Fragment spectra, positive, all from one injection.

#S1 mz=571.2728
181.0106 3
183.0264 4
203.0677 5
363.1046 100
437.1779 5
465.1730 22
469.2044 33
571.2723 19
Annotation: Not annotated. RT 6.1 min.

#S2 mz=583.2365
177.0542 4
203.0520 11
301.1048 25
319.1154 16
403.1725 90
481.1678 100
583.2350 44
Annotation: Ion C26H40NaO13+, likely [M+Na]+ of C26H40O13; structure open. RT 6.3 min.
Assigned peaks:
301.1048 C15H18NaO5+
319.1154 C15H20NaO6+
481.1678 C21H30NaO11+
583.2350 C26H40NaO13+ (precursor)

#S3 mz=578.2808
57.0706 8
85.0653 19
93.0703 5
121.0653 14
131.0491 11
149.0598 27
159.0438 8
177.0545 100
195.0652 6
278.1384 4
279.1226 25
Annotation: Ion C26H44NO13+, likely [M+NH4]+ of C26H40O13; structure open. RT 6.3 min.
Assigned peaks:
57.0706 C4H9+
85.0653 C5H9O+
93.0703 C7H9+
121.0653 C8H9O+
131.0491 C9H7O+
149.0598 C9H9O2+
159.0438 C10H7O2+
177.0545 C10H9O3+
195.0652 C10H11O4+
279.1226 C15H19O5+

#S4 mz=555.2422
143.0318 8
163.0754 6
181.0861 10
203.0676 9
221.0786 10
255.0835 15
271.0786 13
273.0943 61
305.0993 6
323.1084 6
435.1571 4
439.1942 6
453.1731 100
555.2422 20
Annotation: Ion C25H40NaO12+, likely [M+Na]+ of C25H40O12; structure open. RT 6.4 min.
Assigned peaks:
143.0318 C4H8NaO4+
163.0754 C10H11O2+
181.0861 C10H13O3+
221.0786 C10H14NaO4+
439.1942 C20H32NaO9+
453.1731 C20H30NaO10+
555.2422 C25H40NaO12+ (precursor)

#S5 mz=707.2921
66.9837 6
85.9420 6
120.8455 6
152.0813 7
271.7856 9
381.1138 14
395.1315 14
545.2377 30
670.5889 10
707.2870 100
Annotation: Unknown. RT 6.5 min.

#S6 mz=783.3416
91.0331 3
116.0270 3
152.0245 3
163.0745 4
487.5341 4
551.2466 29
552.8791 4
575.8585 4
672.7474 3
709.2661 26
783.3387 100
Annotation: Unassigned. RT 6.5 min.

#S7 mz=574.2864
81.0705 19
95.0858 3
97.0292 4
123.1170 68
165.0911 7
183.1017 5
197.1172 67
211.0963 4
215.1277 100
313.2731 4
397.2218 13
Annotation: Ion C27H44NO12+, likely [M+NH4]+ of C27H40O12; structure open. RT 7.0 min.
Assigned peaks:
81.0705 C6H9+
123.1170 C9H15+
165.0911 C10H13O2+
183.1017 C10H15O3+
197.1172 C11H17O3+
215.1277 C11H19O4+

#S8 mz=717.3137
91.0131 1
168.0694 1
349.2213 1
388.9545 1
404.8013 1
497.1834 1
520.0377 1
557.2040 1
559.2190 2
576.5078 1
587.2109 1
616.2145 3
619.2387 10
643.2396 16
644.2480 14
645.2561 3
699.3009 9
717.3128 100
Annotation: Formula only (level 4): C36H43F3N4O8, [M+H]+. RT 7.3 min.
Assigned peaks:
559.2190 C28H30F3N4O5+
616.2145 C30H31F3N4O7+•
643.2396 C32H34F3N4O7+
644.2480 C34H37F3NO8+
645.2561 C32H36F3N4O7+
699.3009 C36H42F3N4O7+
717.3128 C36H44F3N4O8+ (precursor)

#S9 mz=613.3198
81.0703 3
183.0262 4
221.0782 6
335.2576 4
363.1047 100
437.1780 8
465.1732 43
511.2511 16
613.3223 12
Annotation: No confident match or formula. RT 7.5 min.

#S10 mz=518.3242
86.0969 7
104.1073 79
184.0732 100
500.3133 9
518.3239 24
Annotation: Ion formula C24H50NNaO7P+; adduct and structure open. Class: Glycerophospholipids. Another ion of the same compound would help confirm this. RT 7.6 min.
Assigned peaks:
86.0969 C5H12N+
104.1073 C5H14NO+
500.3133 C24H48NNaO6P+
518.3239 C24H50NNaO7P+ (precursor)

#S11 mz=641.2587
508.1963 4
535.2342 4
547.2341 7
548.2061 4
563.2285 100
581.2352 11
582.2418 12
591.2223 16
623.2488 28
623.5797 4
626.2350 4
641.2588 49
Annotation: Best formula C34H39F2N2O6P as [M+H]+; not identified further. RT 7.7 min.
Assigned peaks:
581.2352 C32H37FNO6P+•
582.2418 C32H38FNO6P+
591.2223 C33H34F2N2O4P+
623.2488 C34H38F2N2O5P+
641.2588 C34H40F2N2O6P+ (precursor)

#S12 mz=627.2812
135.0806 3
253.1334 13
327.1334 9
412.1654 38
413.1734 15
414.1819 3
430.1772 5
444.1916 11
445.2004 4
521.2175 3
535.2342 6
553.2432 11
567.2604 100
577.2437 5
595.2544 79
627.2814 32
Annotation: Ion C35H39N4O7+, likely [M+H]+ of C35H38N4O7; structure open. RT 7.9 min.
Assigned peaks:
412.1654 C25H22N3O3+
413.1734 C22H25N2O6+
430.1772 C25H24N3O4+
445.2004 C23H29N2O7+
535.2342 C32H31N4O4+
567.2604 C33H35N4O5+
627.2814 C35H39N4O7+ (precursor)

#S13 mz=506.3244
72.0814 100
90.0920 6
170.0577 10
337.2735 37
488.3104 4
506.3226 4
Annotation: Ion C25H49NO7P+, likely [M+H]+ of C25H48NO7P; structure open. RT 8.0 min.
Possible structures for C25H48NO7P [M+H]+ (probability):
0.23 CCCCCC=CCC=CCCCCCCCC(=O)OC(CO)COP(=O)(O)OCCN(C)C
0.16 CCCCCC=CCC=CCCCCCCCC(=O)OCC(O)COP(=O)(O)OCCN(C)C (in silico)
0.61 other
Assigned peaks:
72.0814 C4H10N+
90.0920 C4H12NO+
170.0577 C4H13NO4P+
506.3226 C25H49NO7P+ (precursor)

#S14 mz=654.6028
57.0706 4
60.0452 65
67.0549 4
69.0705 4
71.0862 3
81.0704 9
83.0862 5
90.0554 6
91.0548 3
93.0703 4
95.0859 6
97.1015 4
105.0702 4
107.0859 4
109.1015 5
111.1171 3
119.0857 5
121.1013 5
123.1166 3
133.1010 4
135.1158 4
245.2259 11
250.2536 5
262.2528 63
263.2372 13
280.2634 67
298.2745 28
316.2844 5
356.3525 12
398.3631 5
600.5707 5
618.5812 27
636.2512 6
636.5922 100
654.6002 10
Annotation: Ion formula C40H80NO5+; adduct and structure open. Class: Sphingolipids. RT 8.1 min.
Assigned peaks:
57.0706 C4H9+
60.0452 C2H6NO+
81.0704 C6H9+
83.0862 C6H11+
90.0554 C3H8NO2+
93.0703 C7H9+
95.0859 C7H11+
97.1015 C7H13+
109.1015 C8H13+
119.0857 C9H11+
121.1013 C9H13+
133.1010 C10H13+
250.2536 C17H32N+
262.2528 C18H32N+
263.2372 C18H31O+
280.2634 C18H34NO+
298.2745 C18H36NO2+
356.3525 C22H46NO2+
398.3631 C24H48NO3+
636.5922 C40H78NO4+
654.6002 C40H80NO5+ (precursor)

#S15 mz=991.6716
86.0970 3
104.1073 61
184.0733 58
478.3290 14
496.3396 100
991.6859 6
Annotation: Ion formula C48H101N2O14P2+; adduct and structure open. Class: Glycerophospholipids. RT 8.4 min.
Assigned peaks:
104.1073 C5H14NO+
184.0733 C5H15NO4P+
478.3290 C24H49NO6P+
991.6859 C48H101N2O14P2+ (precursor)

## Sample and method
Sample origin: Valeriana officinalis
Instrument: Orbitrap Fusion
Material: leaf
Setting: botanical garden, adult live plants
Project: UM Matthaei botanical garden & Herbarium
Keywords: Plant peptides
MassIVE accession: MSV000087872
